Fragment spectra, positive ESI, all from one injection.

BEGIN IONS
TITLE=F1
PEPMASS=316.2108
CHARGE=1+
102.0911 999 C5H12NO+
316.2109 420 precursor
123.1165 226 C9H15+ (loss of C7H15NO5)
62.0601 59 C2H8NO+
81.0697 54 C6H9+
115.0387 39
128.1066 36
84.0807 30
103.0943 27
216.1225 25
END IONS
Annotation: Ion C16H30NO5+, likely [M+H]+ of C16H29NO5; structure open. (p = 0.91). It comes off at 2.0 min.
Chance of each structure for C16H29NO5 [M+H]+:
  COC(=O)CCC(=O)OCCN1C(C)(C)CC(O)CC1(C)C: 11%
  CC1(C)CC(OC(=O)CCCC(=O)O)CC(C)(C)N1CCO (in silico): 3%
  COC(=O)CCC(=O)OC1CC(C)(C)N(CCO)C(C)(C)C1 (in silico): 3%
  none of these: 83%

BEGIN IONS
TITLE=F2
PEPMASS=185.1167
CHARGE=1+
81.0697 999 C6H9+ (loss of C4H8O3)
121.1009 920 C9H13+ (loss of CH2O2 + H2O)
185.1166 744 precursor
167.1061 580 C10H15O2+ (loss of H2O)
123.1165 296 C9H15+ (loss of CH2O3)
67.0542 265 C5H7+ (loss of C5H10O3)
93.0697 255 C7H9+ (loss of C3H8O3)
139.0751 249 C8H11O2+ (loss of C2H6O)
149.0957 214 C10H13O+ (loss of 2 H2O)
125.0594 205 C7H9O2+ (loss of C3H8O)
79.0541 168 C6H7+ (loss of C4H10O3)
57.0700 164 C4H9+ (loss of C6H8O3)
167.0698 141
166.0856 137
102.0911 132
102.0548 124
121.0646 101 C8H9O+ (loss of C2H8O2)
139.1114 97 C9H15O+ (loss of CH2O2)
95.0853 94 C7H11+ (loss of C3H6O3)
85.0282 85 C4H5O2+ (loss of C6H12O)
97.0646 74 C6H9O+ (loss of C4H8O2)
107.0853 68 C8H11+ (loss of C2H6O3)
123.0802 65 C8H11O+ (loss of C2H6O2)
84.9595 62
122.1042 55
131.0851 54 C10H11+ (loss of 3 H2O)
111.0438 51 C6H7O2+ (loss of C4H10O)
149.0595 47
111.0801 44 C7H11O+ (loss of C3H6O2)
168.1104 41
140.0791 41
82.0730 40
70.0651 39
125.0958 34
96.0442 33
57.0336 33
END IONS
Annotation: Ion C10H17O3+, likely [M+H]+ of C10H16O3; structure open. (p = 0.93). It comes off at 2.3 min.

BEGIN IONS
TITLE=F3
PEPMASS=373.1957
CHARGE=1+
373.1957 999 precursor
246.1330 827 C11H20NO5+ (loss of C6H9NO2)
327.1906 757 C16H27N2O5+ (loss of CH2O2)
345.2010 697 C16H29N2O6+ (loss of CO)
228.1225 322 C11H18NO4+ (loss of C6H11NO3)
225.1593 241 C12H21N2O2+ (loss of C5H8O5)
84.0806 205 C5H10N+
265.1541 202 C14H21N2O3+ (loss of C3H8O4)
355.1853 200 C17H27N2O6+ (loss of H2O)
210.1121 179 C11H16NO3+ (loss of C6H13NO4)
253.1541 115 C13H21N2O3+ (loss of C4H8O4)
328.1940 83
124.0752 71 C7H10NO+
72.0807 65 C4H10N+
156.1015 64 C8H14NO2+
179.1537 62 C11H19N2+ (loss of C6H10O7)
218.1382 61 C10H20NO4+ (loss of C7H9NO3)
346.2039 60
316.2102 57
102.0913 54 C5H12NO+
247.1368 54
96.0806 46 C6H10N+
338.1936 40
198.1125 38 C10H16NO3+ (loss of C7H13NO4)
126.0913 38 C7H12NO+
200.1286 37 C10H18NO3+ (loss of C7H11NO4)
98.0963 34 C6H12N+
207.1492 33
309.1806 30
236.0907 30
356.1904 28
237.1598 28
147.0649 26
168.1015 25
146.0809 24
295.1649 24
END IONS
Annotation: Composition C17H29N2O7+; not identified further. (p = 0.99). It comes off at 2.1 min.

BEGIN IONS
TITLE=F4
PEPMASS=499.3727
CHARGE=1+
116.1067 999 C6H14NO+
499.3730 532 precursor
184.1692 255 C11H22NO+
123.1165 92 C9H15+
84.0806 81 C5H10N+
399.2842 80 C21H39N2O5+ (loss of C6H12O)
142.1224 73 C8H16NO+
302.1952 66 C15H28NO5+ (loss of C12H23NO)
202.1069 60 C9H16NO4+
102.0911 54 C5H12NO+
198.1848 42 C12H24NO+
117.1101 31
324.2156 31
81.0697 30
162.0754 23
END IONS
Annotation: Ion C27H51N2O6+, likely [M+H]+ of C27H50N2O6; structure open. (p = 0.95). It comes off at 2.3 min.

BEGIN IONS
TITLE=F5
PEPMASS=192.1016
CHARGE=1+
192.1014 999 precursor
150.0910 106 C9H12NO+ (loss of C2H2O)
174.0545 67
151.0387 14
133.0645 13 C9H9O+ (loss of C2H5NO)
147.0437 9 C9H7O2+ (loss of C2H7N)
105.0697 8 C8H9+ (loss of C3H5NO2)
151.0945 8
175.0749 7 C11H11O2+ (loss of NH3)
147.0802 7 C10H11O+ (loss of CH3NO)
165.0541 7
163.0748 7 C10H11O2+ (loss of CH3N)
146.0593 7 C9H8NO+ (loss of C2H6O)
175.0390 6
165.0908 6 C10H13O2+ (loss of HCN)
91.0540 6 C7H7+ (loss of C4H7NO2)
119.0852 5 C9H11+ (loss of C2H3NO2)
137.0959 5 C9H13O+ (loss of C2HNO)
END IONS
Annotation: Composition C11H14NO2+; not identified further. (p = 0.98). It comes off at 2.1 min.

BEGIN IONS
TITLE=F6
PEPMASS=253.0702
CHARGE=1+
217.0489 999 C12H9O4+ (loss of 2 H2O)
193.0491 997 C10H9O4+ (loss of C2H4O2)
235.0594 510 C12H11O5+ (loss of H2O)
189.0541 374 C11H9O3+ (loss of CH2O2 + H2O)
81.0333 151 C5H5O+ (loss of C7H8O5)
123.0437 114 C7H7O2+ (loss of C5H6O4)
192.0648 92
85.0282 86 C4H5O2+ (loss of C8H8O4)
167.0334 85 C8H7O4+ (loss of C4H6O2)
107.0489 76 C7H7O+ (loss of C5H6O5)
218.0523 74
195.0283 63 C9H7O5+ (loss of C3H6O)
194.0525 57
179.0694 56 C10H11O3+ (loss of C2H2O3)
104.0339 55
109.0282 55 C6H5O2+ (loss of C6H8O4)
137.0229 54 C7H5O3+ (loss of C5H8O3)
232.0849 51
165.0541 50 C9H9O3+ (loss of C3H4O3)
179.9738 48
133.0646 46 C9H9O+ (loss of C3H4O5)
161.0593 45 C10H9O2+ (loss of C2H4O4)
135.0436 40
236.0628 38
169.0489 34
146.0596 34
190.0576 30
159.0488 29
81.0697 26
253.0696 26 precursor
150.0434 26
235.0970 26
131.0489 24
127.0386 24
192.1012 23
95.0853 21
END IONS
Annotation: Ion C12H13O6+, likely [M+H]+ of C12H12O6; structure open. (p = 0.98). It comes off at 2.3 min.
Chance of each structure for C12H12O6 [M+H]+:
  CC1(O)CC(=O)c2c(CC(=O)O)cc(O)cc2O1 (in silico): 12%
  none of these: 88%

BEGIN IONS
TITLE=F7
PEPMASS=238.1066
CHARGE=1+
238.1067 999 precursor
95.0489 456 C6H7O+ (loss of C6H9NO3)
161.0593 455 C10H9O2+ (loss of C2H7NO2)
134.0597 358 C8H8NO+ (loss of C4H8O3)
152.0702 282 C8H10NO2+ (loss of C4H6O2)
138.0546 282 C7H8NO2+ (loss of C5H8O2)
135.0437 252 C8H7O2+ (loss of C4H9NO2)
179.0698 243 C10H11O3+ (loss of C2H5NO)
178.0858 224 C10H12NO2+ (loss of C2H4O2)
60.0445 221 C2H6NO+ (loss of C10H10O3)
119.0489 202 C8H7O+ (loss of C4H9NO3)
133.0645 198 C9H9O+ (loss of C3H7NO3)
196.0963 180 C10H14NO3+ (loss of C2H2O)
198.1121 140
121.0281 137 C7H5O2+ (loss of C5H11NO2)
107.0489 130 C7H7O+ (loss of C5H9NO3)
160.0753 122 C10H10NO+ (loss of C2H6O3)
136.0754 113 C8H10NO+ (loss of C4H6O3)
112.0755 107 C6H10NO+ (loss of C6H6O3)
150.0910 104 C9H12NO+ (loss of C3H4O3)
219.0646 99
105.0696 92 C8H9+ (loss of C4H7NO4)
120.0442 90 C7H6NO+ (loss of C5H10O3)
137.0595 79 C8H9O2+ (loss of C4H7NO2)
122.0598 78 C7H8NO+ (loss of C5H8O3)
92.0468 77
79.0540 76 C6H7+ (loss of C6H9NO4)
106.0649 71 C7H8N+ (loss of C5H8O4)
154.0858 67 C8H12NO2+ (loss of C4H4O2)
84.0805 64 C5H10N+ (loss of C7H6O4)
192.1012 61 C11H14NO2+ (loss of CH2O2)
151.0751 58 C9H11O2+ (loss of C3H5NO2)
94.0649 52 C6H8N+ (loss of C6H8O4)
97.0282 52 C5H5O2+ (loss of C7H11NO2)
105.0333 51 C7H5O+ (loss of C5H11NO3)
111.0438 51 C6H7O2+ (loss of C6H9NO2)
END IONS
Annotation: Composition C12H16NO4+; not identified further. (p = 0.99). It comes off at 2.3 min.

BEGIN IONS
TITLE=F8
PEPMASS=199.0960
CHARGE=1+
153.0906 999 C9H13O2+ (loss of CH2O2)
181.0855 550 C10H13O3+ (loss of H2O)
125.0230 545 C6H5O3+ (loss of C4H10O)
142.0496 406
139.0386 377 C7H7O3+ (loss of C3H8O)
125.0593 366 C7H9O2+ (loss of C3H6O2)
180.1014 256
139.0750 251 C8H11O2+ (loss of C2H4O2)
199.0961 196 precursor
157.0492 189 C7H9O4+ (loss of C3H6)
97.0282 185 C5H5O2+ (loss of C5H10O2)
154.0941 185
135.0802 165 C9H11O+ (loss of CH2O2 + H2O)
115.0387 158 C5H7O3+ (loss of C5H8O)
111.0801 140 C7H11O+ (loss of C3H4O3)
163.0751 134 C10H11O2+ (loss of 2 H2O)
95.0489 117 C6H7O+ (loss of C4H8O3)
181.0498 116
182.0890 103
83.0125 101 C4H3O2+ (loss of C6H12O2)
100.0391 98
156.1016 94
171.1010 75 C9H15O3+ (loss of CO)
93.0697 74 C7H9+ (loss of C3H6O4)
124.0472 73
57.0700 71 C4H9+ (loss of C6H6O4)
111.0438 69 C6H7O2+ (loss of C4H8O2)
97.0646 69 C6H9O+ (loss of C4H6O3)
81.0333 69 C5H5O+ (loss of C5H10O3)
57.0337 69 C3H5O+ (loss of C7H10O3)
121.0645 68 C8H9O+ (loss of C2H6O3)
79.0541 64 C6H7+ (loss of C4H8O4)
138.0910 64
98.0316 63
107.0852 63 C8H11+ (loss of C2H4O4)
126.0264 61
END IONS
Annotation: Ion C10H15O4+, likely [M+H]+ of C10H14O4; structure open. (p = 0.96). It comes off at 2.2 min.

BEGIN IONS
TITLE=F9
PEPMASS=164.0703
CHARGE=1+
123.0437 999 C7H7O2+ (loss of C2H3N)
164.0698 948 precursor
79.0541 665 C6H7+ (loss of C3H3NO2)
117.0696 281
135.0802 170
145.0645 146
107.0489 126 C7H7O+ (loss of C2H3NO)
91.0540 125 C7H7+ (loss of C2H3NO2)
119.0853 113
93.0697 106 C7H9+ (loss of C2HNO2)
147.0438 103 C9H7O2+ (loss of NH3)
105.0333 99 C7H5O+ (loss of C2H5NO)
95.0489 95 C6H7O+ (loss of C3H3NO)
105.0697 86 C8H9+ (loss of CHNO2)
93.0333 80 C6H5O+ (loss of C3H5NO)
69.0334 76 C4H5O+ (loss of C5H5NO)
107.0852 74
121.0645 70 C8H9O+ (loss of HNCO)
55.0181 67 C3H3O+ (loss of C6H7NO)
119.0489 66 C8H7O+ (loss of CH3NO)
137.0958 60
95.0126 51 C5H3O2+ (loss of C4H7N)
118.0730 49
147.0802 48
137.0595 47 C8H9O2+ (loss of HCN)
124.0470 46
115.0540 43
121.0282 41 C7H5O2+ (loss of C2H5N)
80.0574 41
67.0542 38
109.0646 35
136.0753 35
146.0595 32
65.0386 32
81.0697 31
146.0681 31
END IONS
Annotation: Composition C9H10NO2+; not identified further. (p = 0.97). It comes off at 2.2 min.

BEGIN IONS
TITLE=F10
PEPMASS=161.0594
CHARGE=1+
161.0593 999 precursor
105.0697 793 C8H9+ (loss of C2O2)
133.0645 692 C9H9O+ (loss of CO)
119.0489 150 C8H7O+ (loss of C2H2O)
115.0540 85 C9H7+ (loss of CH2O2)
79.0541 76 C6H7+ (loss of C4H2O2)
91.0541 65 C7H7+ (loss of C3H2O2)
86.0962 57
103.0541 52 C8H7+ (loss of C2H2O2)
55.0181 44 C3H3O+ (loss of C7H6O)
117.0696 43 C9H9+ (loss of CO2)
134.0680 42
106.0729 40
143.0489 22
118.0649 21
138.0339 16
END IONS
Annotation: Composition C10H9O2+; not identified further. (p = 1.00). It comes off at 2.0 min.

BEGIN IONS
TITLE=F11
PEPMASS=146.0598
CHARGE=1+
146.0597 999 precursor
128.0492 131 C9H6N+ (loss of H2O)
118.0649 101 C8H8N+ (loss of CO)
91.0540 87 C7H7+ (loss of C2HNO)
119.0489 59 C8H7O+ (loss of HCN)
117.0696 48
122.0189 46
103.0541 24 C8H7+ (loss of HNCO)
100.1118 23
115.0540 16
119.0853 16
100.0754 12
105.0697 10
129.0525 9
85.0282 9
129.0696 8
124.0147 8
72.0806 6
69.0332 6 C4H5O+ (loss of C5H3N)
99.0438 6
86.0599 5
END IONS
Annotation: Composition C9H8NO+; not identified further. (p = 1.00). It comes off at 2.1 min.

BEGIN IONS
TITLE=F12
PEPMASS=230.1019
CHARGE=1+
141.0907 999 C8H13O2+ (loss of C2H3NO3)
194.0806 347 C10H12NO3+ (loss of 2 H2O)
57.0701 242 C4H9+ (loss of C6H7NO5)
100.0391 227 C4H6NO2+ (loss of C6H10O3)
184.0965 222 C9H14NO3+ (loss of CH2O2)
212.0910 220 C10H14NO4+ (loss of H2O)
166.0857 151 C9H12NO2+ (loss of CH2O2 + H2O)
128.0339 126 C5H6NO3+ (loss of C5H10O2)
123.0802 77 C8H11O+ (loss of C2H5NO4)
85.0646 72 C5H9O+ (loss of C5H7NO4)
121.0281 71 C7H5O2+ (loss of C3H11NO3)
95.0853 70 C7H11+ (loss of C3H5NO5)
151.0750 69 C9H11O2+ (loss of CH5NO3)
169.0856 68 C9H13O3+ (loss of CH3NO2)
86.0962 62 C5H12N+ (loss of C5H4O5)
230.1011 62 precursor
113.0230 57 C5H5O3+ (loss of C5H11NO2)
193.0855 55
125.0594 49 C7H9O2+ (loss of C3H7NO3)
109.1009 48 C8H13+ (loss of C2H3NO5)
167.0696 46 C9H11O3+ (loss of CH5NO2)
81.0697 45 C6H9+ (loss of C4H7NO5)
213.0750 40
97.0646 38
138.0907 37
153.0543 37
67.0542 37
142.0946 36
83.0489 32
149.0593 31
195.0648 31
137.0230 30
111.0439 29
95.0490 29
165.0908 29
99.0803 27
END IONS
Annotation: Ion C10H16NO5+, likely [M+H]+ of C10H15NO5; structure open. (p = 0.81). It comes off at 2.0 min.

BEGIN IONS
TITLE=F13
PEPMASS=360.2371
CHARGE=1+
116.1067 999 C6H14NO+
360.2368 470 precursor
123.1165 243 C9H15+
216.1225 115 C10H18NO4+ (loss of C8H16O2)
76.0755 90 C3H10NO+
81.0697 81 C6H9+
145.0492 62 C6H9O4+
84.0806 60 C5H10N+
142.1222 43 C8H16NO+
117.1102 36
73.0282 31
159.0646 28
133.0495 23
101.0230 21
176.0912 21
END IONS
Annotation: Ion C18H34NO6+, likely [M+H]+ of C18H33NO6; structure open. (p = 0.95). It comes off at 2.3 min.

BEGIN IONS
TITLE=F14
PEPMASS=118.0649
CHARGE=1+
91.0540 999 C7H7+ (loss of HCN)
118.0648 337 precursor
95.0489 118
53.0388 58 C4H5+ (loss of C4H3N)
65.0386 52 C5H5+ (loss of C3H3N)
105.0444 25
END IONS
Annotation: Composition C8H8N+; not identified further. (p = 1.00). It comes off at 2.1 min.

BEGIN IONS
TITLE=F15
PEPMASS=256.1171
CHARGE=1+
256.1174 999 precursor
168.1015 871 C9H14NO2+ (loss of C3H4O3)
210.1120 768 C11H16NO3+ (loss of CH2O2)
60.0445 706 C2H6NO+ (loss of C10H12O4)
125.0595 622 C7H9O2+ (loss of C5H9NO3)
163.0725 531
151.0386 424 C8H7O3+ (loss of C4H11NO2)
196.0964 409 C10H14NO3+ (loss of C2H4O2)
237.1384 399
238.1065 389 C12H16NO4+ (loss of H2O)
112.0755 316 C6H10NO+ (loss of C6H8O4)
86.0962 288 C5H12N+ (loss of C7H6O5)
113.0231 287 C5H5O3+ (loss of C7H13NO2)
211.1436 287
212.0910 256 C10H14NO4+ (loss of C2H4O)
136.0615 255
95.0489 238 C6H7O+ (loss of C6H11NO4)
179.0699 231 C10H11O3+ (loss of C2H7NO2)
180.0650 216 C9H10NO3+ (loss of C3H8O2)
173.0957 176
167.1425 174
98.0598 171 C5H8NO+ (loss of C7H10O4)
191.0704 159 C11H11O3+ (loss of CH7NO2)
168.0807 158
194.0805 151 C10H12NO3+ (loss of C2H6O2)
137.0592 149 C8H9O2+ (loss of C4H9NO3)
191.1057 145
121.0281 137 C7H5O2+ (loss of C5H13NO3)
74.0598 135 C3H8NO+ (loss of C9H10O4)
221.0807 132 C12H13O4+ (loss of H2O + NH3)
57.0701 128 C4H9+ (loss of C8H9NO5)
85.0282 124 C4H5O2+ (loss of C8H13NO3)
123.0437 122 C7H7O2+ (loss of C5H11NO3)
81.0698 120 C6H9+ (loss of C6H9NO5)
214.1068 117 C10H16NO4+ (loss of C2H2O)
83.0853 115 C6H11+ (loss of C6H7NO5)
END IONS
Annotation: Composition C12H18NO5+; not identified further. (p = 0.99). It comes off at 2.3 min.
Chance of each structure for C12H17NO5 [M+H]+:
  Rubrobramide, CC(C)CC12NC(=O)C3(O)C(=O)CC(C)(OC13)O2: 11%
  none of these: 89%

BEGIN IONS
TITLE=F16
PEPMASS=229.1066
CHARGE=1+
229.1071 999 precursor
167.0699 209 C9H11O3+ (loss of C2H6O2)
141.0907 206 C8H13O2+ (loss of C3H4O3)
121.0281 165 C7H5O2+ (loss of C4H12O3)
193.0855 94 C11H13O3+ (loss of 2 H2O)
179.0699 76 C10H11O3+ (loss of CH6O2)
197.0805 69 C10H13O4+ (loss of CH4O)
153.0543 69 C8H9O3+ (loss of C3H8O2)
194.0805 63
109.1010 62 C8H13+ (loss of C3H4O5)
184.0964 58
151.0749 58 C9H11O2+ (loss of C2H6O3)
165.0905 55 C10H13O2+ (loss of CH2O2 + H2O)
57.0701 53 C4H9+ (loss of C7H8O5)
212.0908 52
100.0391 50
135.0439 49 C8H7O2+ (loss of C3H10O3)
67.0542 43 C5H7+ (loss of C6H10O5)
125.0592 41 C7H9O2+ (loss of C4H8O3)
111.0802 39 C7H11O+ (loss of C4H6O4)
123.0802 39 C8H11O+ (loss of C3H6O4)
70.0650 38
149.0594 37 C9H9O2+ (loss of C2H8O3)
166.0851 37
211.0973 36
161.0595 34 C10H9O2+ (loss of CH8O3)
81.0697 32 C6H9+ (loss of C5H8O5)
169.0488 32 C8H9O4+ (loss of C3H8O)
139.0750 32 C8H11O2+ (loss of C3H6O3)
122.0316 31
137.0232 30
111.0438 30 C6H7O2+ (loss of C5H10O3)
95.0853 29 C7H11+ (loss of C4H6O5)
95.0491 27 C6H7O+ (loss of C5H10O4)
86.0962 27
109.0284 26 C6H5O2+ (loss of C5H12O3)
END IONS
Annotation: Formula only (level 4): C11H16O5, [M+H]+. It comes off at 2.2 min.

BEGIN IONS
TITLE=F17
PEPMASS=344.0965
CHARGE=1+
155.0335 999 C7H7O4+ (loss of C7H11NO5)
81.0334 742 C5H5O+
109.0282 502 C6H5O2+
127.0387 272 C6H7O3+
137.0231 250 C7H5O3+
173.0439 118 C7H9O5+ (loss of C7H9NO4)
344.0962 113 precursor
186.1234 80
116.0704 63
109.1009 60 C8H13+
99.0439 58 C5H7O2+
86.0963 47
303.0146 44
72.0807 44
235.0583 43
303.9887 35
156.0369 35
93.0334 34
85.0280 34
263.0549 31
82.0367 30
110.0315 28
95.0490 27
298.9835 27
70.0651 27
113.0231 26
201.1237 25
71.0490 25
189.0543 24
217.0493 23
128.1068 21
256.9738 21
53.0388 21
END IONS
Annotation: Ion C14H18NO9+, likely [M+NH4]+ of C14H14O9; structure open. (p = 0.92). It comes off at 2.2 min.

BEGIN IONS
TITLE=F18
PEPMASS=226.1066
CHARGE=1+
180.1014 999 C10H14NO2+ (loss of CH2O2)
96.0441 232 C5H6NO+ (loss of C6H10O3)
208.0963 208 C11H14NO3+ (loss of H2O)
167.1062 168 C10H15O2+ (loss of CHNO2)
226.1070 140 precursor
70.0650 113 C4H8N+ (loss of C7H8O4)
208.1318 63
139.0387 59 C7H7O3+ (loss of C4H9NO)
149.0958 54 C10H13O+ (loss of CH3NO3)
165.0890 52
181.1045 51
167.0702 48 C9H11O3+ (loss of C2H5NO)
208.0060 46
83.0489 43 C5H7O+ (loss of C6H9NO3)
163.0730 42
126.0546 38
184.0959 33
121.0281 32
209.1166 32
207.1124 31
208.0607 29
110.0598 28
179.1183 26
121.1010 25
190.0494 25
207.0633 25
172.0386 24
101.0231 23
71.0491 22
107.0852 22
95.0853 21
151.0730 21
163.1115 21
93.0697 20
95.0487 20
END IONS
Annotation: Ion C11H16NO4+, likely [M+H]+ of C11H15NO4; structure open. (p = 0.95). It comes off at 2.1 min.

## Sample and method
MS platform: Q Exactive
Preparation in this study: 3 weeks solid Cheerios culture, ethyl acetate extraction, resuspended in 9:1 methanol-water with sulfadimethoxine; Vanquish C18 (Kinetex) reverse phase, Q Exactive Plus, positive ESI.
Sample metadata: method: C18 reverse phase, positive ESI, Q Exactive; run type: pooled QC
Dataset: Chemical and Genetic Fungal Diversity
Repository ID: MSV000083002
